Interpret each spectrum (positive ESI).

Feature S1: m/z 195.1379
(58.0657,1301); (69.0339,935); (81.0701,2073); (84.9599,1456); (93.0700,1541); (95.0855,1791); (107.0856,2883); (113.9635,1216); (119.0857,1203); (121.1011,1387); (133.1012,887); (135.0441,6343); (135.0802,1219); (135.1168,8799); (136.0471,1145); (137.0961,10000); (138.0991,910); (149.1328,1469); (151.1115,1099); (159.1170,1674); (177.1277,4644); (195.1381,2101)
The ion is C12H19O2+. (p = 1.00). Eluted at 3.1 min.
Fragment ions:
m/z 69.0339 C4H5O+
m/z 81.0701 C6H9+
m/z 93.0700 C7H9+
m/z 95.0855 C7H11+
m/z 107.0856 C8H11+
m/z 119.0857 C9H11+
m/z 121.1011 C9H13+
m/z 133.1012 C10H13+
m/z 135.0802 C9H11O+
m/z 135.1168 C10H15+
m/z 137.0961 C9H13O+
m/z 149.1328 C11H17+
m/z 151.1115 C10H15O+
m/z 159.1170 C12H15+
m/z 177.1277 C12H17O+
m/z 195.1381 C12H19O2+ (precursor)

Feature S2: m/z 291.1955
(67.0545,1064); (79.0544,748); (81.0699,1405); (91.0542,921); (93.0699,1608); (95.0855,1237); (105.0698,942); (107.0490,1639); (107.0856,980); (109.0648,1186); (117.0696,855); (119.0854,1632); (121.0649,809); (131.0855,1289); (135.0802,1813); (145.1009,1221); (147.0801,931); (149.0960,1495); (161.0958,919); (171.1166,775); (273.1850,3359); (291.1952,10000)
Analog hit: FA 18:4;O | [M+H]+ | delta -2.0157 | -H2. Ion C18H27O3+, neutral C18H26O3. Reads as two fewer hydrogens (one more ring or double bond). Treat the relationship as a lead only. Eluted at 3.6 min.
Fragment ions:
m/z 67.0545 C5H7+
m/z 79.0544 C6H7+
m/z 81.0699 C6H9+
m/z 91.0542 C7H7+
m/z 93.0699 C7H9+
m/z 95.0855 C7H11+
m/z 105.0698 C8H9+
m/z 107.0490 C7H7O+
m/z 107.0856 C8H11+
m/z 109.0648 C7H9O+
m/z 117.0696 C9H9+
m/z 119.0854 C9H11+
m/z 121.0649 C8H9O+
m/z 131.0855 C10H11+
m/z 135.0802 C9H11O+
m/z 145.1009 C11H13+
m/z 147.0801 C10H11O+
m/z 149.0960 C10H13O+
m/z 161.0958 C11H13O+
m/z 171.1166 C13H15+
m/z 273.1850 C18H25O2+
m/z 291.1952 C18H27O3+ (precursor)

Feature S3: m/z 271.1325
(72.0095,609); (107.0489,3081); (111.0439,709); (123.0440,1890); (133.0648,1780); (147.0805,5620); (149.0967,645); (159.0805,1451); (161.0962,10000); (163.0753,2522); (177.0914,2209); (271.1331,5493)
The ion is C17H19O3+. (p = 1.00). Eluted at 3.5 min.
Fragment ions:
m/z 107.0489 C7H7O+
m/z 111.0439 C6H7O2+
m/z 123.0440 C7H7O2+
m/z 133.0648 C9H9O+
m/z 147.0805 C10H11O+
m/z 149.0967 C10H13O+
m/z 159.0805 C11H11O+
m/z 161.0962 C11H13O+
m/z 163.0753 C10H11O2+
m/z 177.0914 C11H13O2+
m/z 271.1331 C17H19O3+ (precursor)

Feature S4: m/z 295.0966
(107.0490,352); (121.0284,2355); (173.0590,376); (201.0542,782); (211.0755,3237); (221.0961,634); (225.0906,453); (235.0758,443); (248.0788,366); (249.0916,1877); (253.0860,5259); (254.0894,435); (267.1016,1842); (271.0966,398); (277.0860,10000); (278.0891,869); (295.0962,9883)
The ion is C18H15O4+. (p = 1.00). Eluted at 3.1 min.
Fragment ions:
m/z 121.0284 C7H5O2+
m/z 201.0542 C12H9O3+
m/z 211.0755 C14H11O2+
m/z 221.0961 C16H13O+
m/z 225.0906 C15H13O2+
m/z 235.0758 C16H11O2+
m/z 249.0916 C17H13O2+
m/z 253.0860 C16H13O3+
m/z 267.1016 C17H15O3+
m/z 277.0860 C18H13O3+
m/z 295.0962 C18H15O4+ (precursor)

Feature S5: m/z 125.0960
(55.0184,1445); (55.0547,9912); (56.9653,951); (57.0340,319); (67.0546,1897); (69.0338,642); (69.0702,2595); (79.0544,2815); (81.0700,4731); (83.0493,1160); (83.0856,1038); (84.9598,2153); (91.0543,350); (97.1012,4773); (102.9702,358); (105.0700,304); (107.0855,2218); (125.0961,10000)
The ion is C8H13O+. (p = 1.00). Eluted at 3.2 min.
Fragment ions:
m/z 55.0184 C3H3O+
m/z 55.0547 C4H7+
m/z 67.0546 C5H7+
m/z 69.0338 C4H5O+
m/z 69.0702 C5H9+
m/z 79.0544 C6H7+
m/z 81.0700 C6H9+
m/z 83.0493 C5H7O+
m/z 83.0856 C6H11+
m/z 97.1012 C7H13+
m/z 107.0855 C8H11+
m/z 125.0961 C8H13O+ (precursor)

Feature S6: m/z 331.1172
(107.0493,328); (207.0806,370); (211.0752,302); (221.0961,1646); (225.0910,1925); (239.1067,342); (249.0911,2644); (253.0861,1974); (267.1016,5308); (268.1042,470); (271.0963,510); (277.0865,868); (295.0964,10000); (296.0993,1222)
Ion C18H19O6+, likely [M+H]+ of C18H18O6; structure open. (p = 0.91). Eluted at 3.4 min.
Fragment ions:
m/z 221.0961 C16H13O+
m/z 225.0910 C15H13O2+
m/z 249.0911 C17H13O2+
m/z 253.0861 C16H13O3+
m/z 267.1016 C17H15O3+
m/z 271.0963 C16H15O4+
m/z 277.0865 C18H13O3+
m/z 295.0964 C18H15O4+
Chance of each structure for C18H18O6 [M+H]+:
O=C(O)CCc1ccc(O)c(-c2cc(CCC(=O)O)ccc2O)c1: 0.26
O=C(O)CCc1ccc(Oc2cc(CCC(=O)O)ccc2O)cc1: 0.08
none of these: 0.66

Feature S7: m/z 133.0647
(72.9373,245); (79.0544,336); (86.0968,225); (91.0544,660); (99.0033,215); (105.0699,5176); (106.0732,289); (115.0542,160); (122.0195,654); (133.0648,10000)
The ion is C9H9O+. (p = 1.00). Eluted at 3.3 min.
Fragment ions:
m/z 79.0544 C6H7+
m/z 91.0544 C7H7+
m/z 105.0699 C8H9+
m/z 133.0648 C9H9O+ (precursor)

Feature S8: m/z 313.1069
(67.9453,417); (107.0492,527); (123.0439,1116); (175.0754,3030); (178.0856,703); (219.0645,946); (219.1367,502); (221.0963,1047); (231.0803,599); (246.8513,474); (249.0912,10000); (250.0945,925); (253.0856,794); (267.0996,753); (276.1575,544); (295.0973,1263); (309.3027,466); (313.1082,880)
Ion C18H17O5+, likely [M+H]+ of C18H16O5; structure open. (p = 0.94). Eluted at 3.3 min.
Fragment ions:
m/z 107.0492 C7H7O+
m/z 123.0439 C7H7O2+
m/z 175.0754 C11H11O2+
m/z 219.0645 C12H11O4+
m/z 221.0963 C16H13O+
m/z 231.0803 C17H11O+
m/z 249.0912 C17H13O2+
m/z 253.0856 C16H13O3+
m/z 295.0973 C18H15O4+
m/z 313.1082 C18H17O5+ (precursor)

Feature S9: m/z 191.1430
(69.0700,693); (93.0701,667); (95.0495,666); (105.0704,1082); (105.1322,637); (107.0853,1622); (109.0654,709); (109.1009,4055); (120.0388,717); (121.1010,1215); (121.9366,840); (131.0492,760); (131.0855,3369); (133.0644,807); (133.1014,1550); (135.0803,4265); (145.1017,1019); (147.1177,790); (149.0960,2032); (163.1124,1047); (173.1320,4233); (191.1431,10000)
The ion is C13H19O+. (p = 1.00). Eluted at 3.8 min.
Fragment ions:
m/z 69.0700 C5H9+
m/z 93.0701 C7H9+
m/z 95.0495 C6H7O+
m/z 105.0704 C8H9+
m/z 107.0853 C8H11+
m/z 109.0654 C7H9O+
m/z 109.1009 C8H13+
m/z 121.1010 C9H13+
m/z 131.0855 C10H11+
m/z 133.0644 C9H9O+
m/z 133.1014 C10H13+
m/z 135.0803 C9H11O+
m/z 145.1017 C11H13+
m/z 147.1177 C11H15+
m/z 149.0960 C10H13O+
m/z 163.1124 C11H15O+
m/z 173.1320 C13H17+
m/z 191.1431 C13H19O+ (precursor)
Chance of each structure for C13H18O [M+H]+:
4-(2,6,6-trimethylcyclohex-2-en-1-ylidene)but-3-en-2-one, CC(=O)C=C=C1C(C)=CCCC1(C)C: 0.23
4-(6,6-dimethyl-2-bicyclo[3.1.1]hept-2-enyl)but-3-en-2-one, CC(=O)C=CC1=CCC2CC1C2(C)C: 0.08
none of these: 0.69

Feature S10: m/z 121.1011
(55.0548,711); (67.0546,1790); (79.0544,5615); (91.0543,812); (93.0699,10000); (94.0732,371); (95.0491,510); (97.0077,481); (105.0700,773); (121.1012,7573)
The ion is C9H13+. (p = 1.00). Eluted at 3.7 min.
Fragment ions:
m/z 55.0548 C4H7+
m/z 67.0546 C5H7+
m/z 79.0544 C6H7+
m/z 91.0543 C7H7+
m/z 93.0699 C7H9+
m/z 105.0700 C8H9+
m/z 121.1012 C9H13+ (precursor)

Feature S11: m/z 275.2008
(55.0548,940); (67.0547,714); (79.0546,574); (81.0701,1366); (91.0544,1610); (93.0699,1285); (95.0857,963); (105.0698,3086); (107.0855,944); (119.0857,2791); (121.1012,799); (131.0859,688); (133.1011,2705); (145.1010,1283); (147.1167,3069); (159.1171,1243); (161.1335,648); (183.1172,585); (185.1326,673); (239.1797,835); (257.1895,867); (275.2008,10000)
The ion is C18H27O2+. Class: Fatty Acyls. (p = 1.00). Eluted at 3.9 min.
Fragment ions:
m/z 55.0548 C4H7+
m/z 67.0547 C5H7+
m/z 79.0546 C6H7+
m/z 81.0701 C6H9+
m/z 91.0544 C7H7+
m/z 93.0699 C7H9+
m/z 95.0857 C7H11+
m/z 105.0698 C8H9+
m/z 107.0855 C8H11+
m/z 119.0857 C9H11+
m/z 121.1012 C9H13+
m/z 131.0859 C10H11+
m/z 133.1011 C10H13+
m/z 145.1010 C11H13+
m/z 147.1167 C11H15+
m/z 159.1171 C12H15+
m/z 161.1335 C12H17+
m/z 185.1326 C14H17+
m/z 239.1797 C18H23+
m/z 257.1895 C18H25O+
m/z 275.2008 C18H27O2+ (precursor)

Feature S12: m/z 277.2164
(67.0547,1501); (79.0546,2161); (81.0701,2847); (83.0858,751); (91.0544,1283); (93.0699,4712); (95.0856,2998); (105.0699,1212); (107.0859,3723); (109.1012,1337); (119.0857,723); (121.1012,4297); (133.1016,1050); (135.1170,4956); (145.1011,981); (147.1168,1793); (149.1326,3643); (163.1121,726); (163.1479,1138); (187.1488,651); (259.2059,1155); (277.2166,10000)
The ion is C18H29O2+. (p = 1.00). Eluted at 3.8 min.
Fragment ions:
m/z 67.0547 C5H7+
m/z 79.0546 C6H7+
m/z 81.0701 C6H9+
m/z 83.0858 C6H11+
m/z 91.0544 C7H7+
m/z 93.0699 C7H9+
m/z 95.0856 C7H11+
m/z 105.0699 C8H9+
m/z 107.0859 C8H11+
m/z 109.1012 C8H13+
m/z 119.0857 C9H11+
m/z 121.1012 C9H13+
m/z 133.1016 C10H13+
m/z 135.1170 C10H15+
m/z 145.1011 C11H13+
m/z 147.1168 C11H15+
m/z 149.1326 C11H17+
m/z 163.1121 C11H15O+
m/z 163.1479 C12H19+
m/z 187.1488 C14H19+
m/z 259.2059 C18H27O+
m/z 277.2166 C18H29O2+ (precursor)

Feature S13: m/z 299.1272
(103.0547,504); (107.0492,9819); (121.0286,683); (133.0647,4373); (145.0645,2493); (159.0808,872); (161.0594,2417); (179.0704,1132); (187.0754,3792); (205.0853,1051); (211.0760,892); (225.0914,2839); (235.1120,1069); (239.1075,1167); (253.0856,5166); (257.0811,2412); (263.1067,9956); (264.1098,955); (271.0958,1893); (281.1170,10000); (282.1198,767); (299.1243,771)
C18H18O4, [M+H]+: Enterolactone or an isomer (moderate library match). O=C1OCC(Cc2cccc(O)c2)C1Cc1cccc(O)c1. Class: Furanoid lignans. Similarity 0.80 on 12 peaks. Eluted at 3.3 min.
Fragment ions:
m/z 107.0492 C7H7O+
m/z 133.0647 C9H9O+
m/z 145.0645 C10H9O+
m/z 159.0808 C11H11O+
m/z 161.0594 C10H9O2+
m/z 179.0704 C10H11O3+
m/z 187.0754 C12H11O2+
m/z 205.0853 C12H13O3+
m/z 235.1120 C17H15O+
m/z 239.1075 C16H15O2+
m/z 263.1067 C18H15O2+
m/z 281.1170 C18H17O3+

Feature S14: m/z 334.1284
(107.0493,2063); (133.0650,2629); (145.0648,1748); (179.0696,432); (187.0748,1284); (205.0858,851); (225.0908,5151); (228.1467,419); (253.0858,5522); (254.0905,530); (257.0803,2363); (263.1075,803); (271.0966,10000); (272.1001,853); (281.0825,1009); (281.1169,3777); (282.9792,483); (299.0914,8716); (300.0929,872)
The ion is C17H20NO6+. (p = 0.95). Eluted at 3.2 min.
Fragment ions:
m/z 107.0493 C7H7O+
m/z 133.0650 C9H9O+
m/z 145.0648 C10H9O+
m/z 179.0696 C10H11O3+
m/z 187.0748 C12H11O2+
m/z 205.0858 C12H13O3+
m/z 225.0908 C15H13O2+
m/z 253.0858 C16H13O3+
m/z 257.0803 C15H13O4+
m/z 271.0966 C16H15O4+
m/z 299.0914 C17H15O5+

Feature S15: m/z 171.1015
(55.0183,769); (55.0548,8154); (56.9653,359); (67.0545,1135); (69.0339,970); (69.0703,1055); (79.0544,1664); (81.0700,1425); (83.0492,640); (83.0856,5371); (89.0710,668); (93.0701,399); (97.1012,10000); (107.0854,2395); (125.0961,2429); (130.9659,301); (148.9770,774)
The ion is C9H15O3+. Class: Lactones. (p = 1.00). Eluted at 3.2 min.
Fragment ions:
m/z 55.0183 C3H3O+
m/z 55.0548 C4H7+
m/z 67.0545 C5H7+
m/z 69.0339 C4H5O+
m/z 69.0703 C5H9+
m/z 79.0544 C6H7+
m/z 81.0700 C6H9+
m/z 83.0492 C5H7O+
m/z 83.0856 C6H11+
m/z 97.1012 C7H13+
m/z 107.0854 C8H11+
m/z 125.0961 C8H13O+

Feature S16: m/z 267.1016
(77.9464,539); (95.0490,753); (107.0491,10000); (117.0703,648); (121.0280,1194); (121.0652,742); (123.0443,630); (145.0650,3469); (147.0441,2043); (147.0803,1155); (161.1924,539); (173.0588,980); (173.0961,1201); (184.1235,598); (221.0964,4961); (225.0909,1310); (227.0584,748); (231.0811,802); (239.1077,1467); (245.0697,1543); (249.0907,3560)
The ion is C17H15O3+. (p = 1.00). Eluted at 3.2 min.
Fragment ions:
m/z 95.0490 C6H7O+
m/z 107.0491 C7H7O+
m/z 117.0703 C9H9+
m/z 121.0280 C7H5O2+
m/z 121.0652 C8H9O+
m/z 123.0443 C7H7O2+
m/z 145.0650 C10H9O+
m/z 147.0441 C9H7O2+
m/z 147.0803 C10H11O+
m/z 221.0964 C16H13O+
m/z 225.0909 C15H13O2+
m/z 231.0811 C17H11O+
m/z 239.1077 C16H15O2+
m/z 249.0907 C17H13O2+

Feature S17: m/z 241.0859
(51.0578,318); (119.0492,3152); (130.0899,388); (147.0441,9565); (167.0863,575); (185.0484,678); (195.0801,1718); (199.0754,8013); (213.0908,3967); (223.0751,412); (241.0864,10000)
Ion C15H13O3+, likely [M+H]+ of C15H12O3; structure open. (p = 0.79). Eluted at 3.6 min.
Fragment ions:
m/z 119.0492 C8H7O+
m/z 147.0441 C9H7O2+
m/z 167.0863 C13H11+
m/z 195.0801 C14H11O+
m/z 199.0754 C13H11O2+
m/z 213.0908 C14H13O2+
m/z 223.0751 C15H11O2+
m/z 241.0864 C15H13O3+ (precursor)
Chance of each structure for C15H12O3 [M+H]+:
2,3-bis(4-hydroxyphenyl)prop-2-enal, O=CC(=Cc1ccc(O)cc1)c1ccc(O)cc1: 0.06
3,3-bis(4-hydroxyphenyl)prop-2-enal, O=CC=C(c1ccc(O)cc1)c1ccc(O)cc1: 0.03
3-(4-hydroxyphenyl)-1H-isochromen-7-ol, Oc1ccc(C2=Cc3ccc(O)cc3CO2)cc1: 0.03
none of these: 0.88

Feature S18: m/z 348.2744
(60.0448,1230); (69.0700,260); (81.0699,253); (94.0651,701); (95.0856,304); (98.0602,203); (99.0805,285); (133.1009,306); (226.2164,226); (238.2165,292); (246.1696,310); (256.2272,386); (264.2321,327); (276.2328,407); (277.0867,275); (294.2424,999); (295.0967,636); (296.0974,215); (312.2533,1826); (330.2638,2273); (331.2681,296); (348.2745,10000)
Ion C18H38NO5+, likely [M+H]+ of C18H37NO5; structure open. (p = 0.95). Eluted at 3.2 min.
Fragment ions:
m/z 60.0448 C2H6NO+
m/z 69.0700 C5H9+
m/z 81.0699 C6H9+
m/z 94.0651 C6H8N+
m/z 95.0856 C7H11+
m/z 98.0602 C5H8NO+
m/z 99.0805 C6H11O+
m/z 133.1009 C10H13+
m/z 226.2164 C14H28NO+
m/z 238.2165 C15H28NO+
m/z 246.1696 C12H24NO4+
m/z 256.2272 C15H30NO2+
m/z 264.2321 C17H30NO+
m/z 276.2328 C18H30NO+
m/z 294.2424 C18H32NO2+
m/z 312.2533 C18H34NO3+
m/z 330.2638 C18H36NO4+
m/z 348.2745 C18H38NO5+ (precursor)
Chance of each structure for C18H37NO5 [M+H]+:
OCCCCCCCCCCCCC(O)C1NC(CO)C(O)C1O: 0.18
Broussonetine M, OCCCC(O)CCCCCCCCCC1NC(CO)C(O)C1O: 0.13
OCCCCC(O)CCCCCCCCC1NC(CO)C(O)C1O: 0.08
none of these: 0.61

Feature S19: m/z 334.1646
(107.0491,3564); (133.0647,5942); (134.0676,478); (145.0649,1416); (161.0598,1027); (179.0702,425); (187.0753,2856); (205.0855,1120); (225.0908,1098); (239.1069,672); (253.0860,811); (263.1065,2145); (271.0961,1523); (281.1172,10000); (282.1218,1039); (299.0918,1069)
Ion C18H24NO5+, likely [M+NH4]+ of C18H20O5; structure open. (p = 0.99). Eluted at 3.2 min.
Fragment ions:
m/z 107.0491 C7H7O+
m/z 133.0647 C9H9O+
m/z 145.0649 C10H9O+
m/z 161.0598 C10H9O2+
m/z 179.0702 C10H11O3+
m/z 187.0753 C12H11O2+
m/z 205.0855 C12H13O3+
m/z 225.0908 C15H13O2+
m/z 239.1069 C16H15O2+
m/z 253.0860 C16H13O3+
m/z 263.1065 C18H15O2+
m/z 271.0961 C16H15O4+
m/z 281.1172 C18H17O3+

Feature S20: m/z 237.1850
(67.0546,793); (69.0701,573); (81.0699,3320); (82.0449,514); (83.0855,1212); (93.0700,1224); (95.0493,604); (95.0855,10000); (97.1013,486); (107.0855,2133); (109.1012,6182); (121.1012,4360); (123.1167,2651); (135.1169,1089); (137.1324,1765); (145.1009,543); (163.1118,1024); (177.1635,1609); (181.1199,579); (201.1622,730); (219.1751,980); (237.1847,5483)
The ion is C15H25O2+. (p = 1.00). Eluted at 3.1 min.
Fragment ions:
m/z 67.0546 C5H7+
m/z 69.0701 C5H9+
m/z 81.0699 C6H9+
m/z 83.0855 C6H11+
m/z 93.0700 C7H9+
m/z 95.0493 C6H7O+
m/z 95.0855 C7H11+
m/z 97.1013 C7H13+
m/z 107.0855 C8H11+
m/z 109.1012 C8H13+
m/z 121.1012 C9H13+
m/z 123.1167 C9H15+
m/z 135.1169 C10H15+
m/z 137.1324 C10H17+
m/z 163.1118 C11H15O+
m/z 177.1635 C13H21+
m/z 219.1751 C15H23O+
m/z 237.1847 C15H25O2+ (precursor)

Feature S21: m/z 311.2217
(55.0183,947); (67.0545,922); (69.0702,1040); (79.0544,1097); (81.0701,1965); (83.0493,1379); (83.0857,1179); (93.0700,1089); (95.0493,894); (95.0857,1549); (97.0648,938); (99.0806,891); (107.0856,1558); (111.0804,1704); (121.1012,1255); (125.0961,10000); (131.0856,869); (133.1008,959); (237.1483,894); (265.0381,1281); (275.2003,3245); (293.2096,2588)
The ion is C18H31O4+. Class: Fatty Acyls. (p = 1.00). Eluted at 3.5 min.
Fragment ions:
m/z 55.0183 C3H3O+
m/z 67.0545 C5H7+
m/z 69.0702 C5H9+
m/z 79.0544 C6H7+
m/z 81.0701 C6H9+
m/z 83.0493 C5H7O+
m/z 83.0857 C6H11+
m/z 93.0700 C7H9+
m/z 95.0493 C6H7O+
m/z 95.0857 C7H11+
m/z 97.0648 C6H9O+
m/z 99.0806 C6H11O+
m/z 107.0856 C8H11+
m/z 111.0804 C7H11O+
m/z 121.1012 C9H13+
m/z 125.0961 C8H13O+
m/z 131.0856 C10H11+
m/z 133.1008 C10H13+
m/z 237.1483 C14H21O3+
m/z 275.2003 C18H27O2+

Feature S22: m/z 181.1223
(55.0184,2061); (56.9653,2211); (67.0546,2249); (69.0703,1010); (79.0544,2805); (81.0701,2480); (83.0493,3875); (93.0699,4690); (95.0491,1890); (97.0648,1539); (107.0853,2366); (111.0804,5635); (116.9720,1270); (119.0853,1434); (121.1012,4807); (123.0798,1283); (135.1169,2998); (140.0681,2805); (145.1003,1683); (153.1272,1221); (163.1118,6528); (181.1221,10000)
The ion is C11H17O2+. (p = 1.00). Eluted at 3.5 min.
Fragment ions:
m/z 55.0184 C3H3O+
m/z 67.0546 C5H7+
m/z 69.0703 C5H9+
m/z 79.0544 C6H7+
m/z 81.0701 C6H9+
m/z 83.0493 C5H7O+
m/z 93.0699 C7H9+
m/z 95.0491 C6H7O+
m/z 97.0648 C6H9O+
m/z 107.0853 C8H11+
m/z 111.0804 C7H11O+
m/z 119.0853 C9H11+
m/z 121.1012 C9H13+
m/z 123.0798 C8H11O+
m/z 135.1169 C10H15+
m/z 145.1003 C11H13+
m/z 153.1272 C10H17O+
m/z 163.1118 C11H15O+
m/z 181.1221 C11H17O2+ (precursor)

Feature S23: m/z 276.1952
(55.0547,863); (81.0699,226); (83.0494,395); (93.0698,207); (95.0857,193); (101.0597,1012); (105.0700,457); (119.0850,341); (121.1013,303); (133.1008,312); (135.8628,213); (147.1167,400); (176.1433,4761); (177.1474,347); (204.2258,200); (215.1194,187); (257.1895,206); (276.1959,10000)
The ion is C17H26NO2+. (p = 0.99). Eluted at 3.5 min.
Fragment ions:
m/z 55.0547 C4H7+
m/z 81.0699 C6H9+
m/z 83.0494 C5H7O+
m/z 93.0698 C7H9+
m/z 95.0857 C7H11+
m/z 101.0597 C5H9O2+
m/z 105.0700 C8H9+
m/z 119.0850 C9H11+
m/z 121.1013 C9H13+
m/z 133.1008 C10H13+
m/z 147.1167 C11H15+
m/z 176.1433 C12H18N+
m/z 276.1959 C17H26NO2+ (precursor)

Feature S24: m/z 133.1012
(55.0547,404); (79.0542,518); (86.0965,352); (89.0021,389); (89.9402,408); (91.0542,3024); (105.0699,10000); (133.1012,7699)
The ion is C10H13+. (p = 1.00). Eluted at 3.5 min.
Fragment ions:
m/z 55.0547 C4H7+
m/z 79.0542 C6H7+
m/z 91.0542 C7H7+
m/z 105.0699 C8H9+
m/z 133.1012 C10H13+ (precursor)

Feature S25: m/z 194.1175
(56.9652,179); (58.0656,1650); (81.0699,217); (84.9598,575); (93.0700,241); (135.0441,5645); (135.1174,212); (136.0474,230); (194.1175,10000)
The ion is C11H16NO2+. (p = 1.00). Eluted at 3.5 min.
Fragment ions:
m/z 58.0656 C3H8N+
m/z 93.0700 C7H9+
m/z 135.0441 C8H7O2+
m/z 194.1175 C11H16NO2+ (precursor)
Chance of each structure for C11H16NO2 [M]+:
(4-carboxyphenyl)methyl-trimethylazanium, C[N+](C)(C)Cc1ccc(C(=O)O)cc1: 0.30
none of these: 0.70

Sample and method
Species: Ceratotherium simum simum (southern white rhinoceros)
MS platform: Q Exactive
Study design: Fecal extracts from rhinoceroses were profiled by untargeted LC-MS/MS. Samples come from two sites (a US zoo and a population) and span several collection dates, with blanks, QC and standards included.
Extract: methanol-water (1:1)
Sex: female
Health: healthy
Material: feces
Setting: zoo
Latitude and longitude as deposited: 32.88 N, 117.23 W
Method: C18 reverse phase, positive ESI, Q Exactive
Study: SD Zoo - Rhino fecal samples 2019
MassIVE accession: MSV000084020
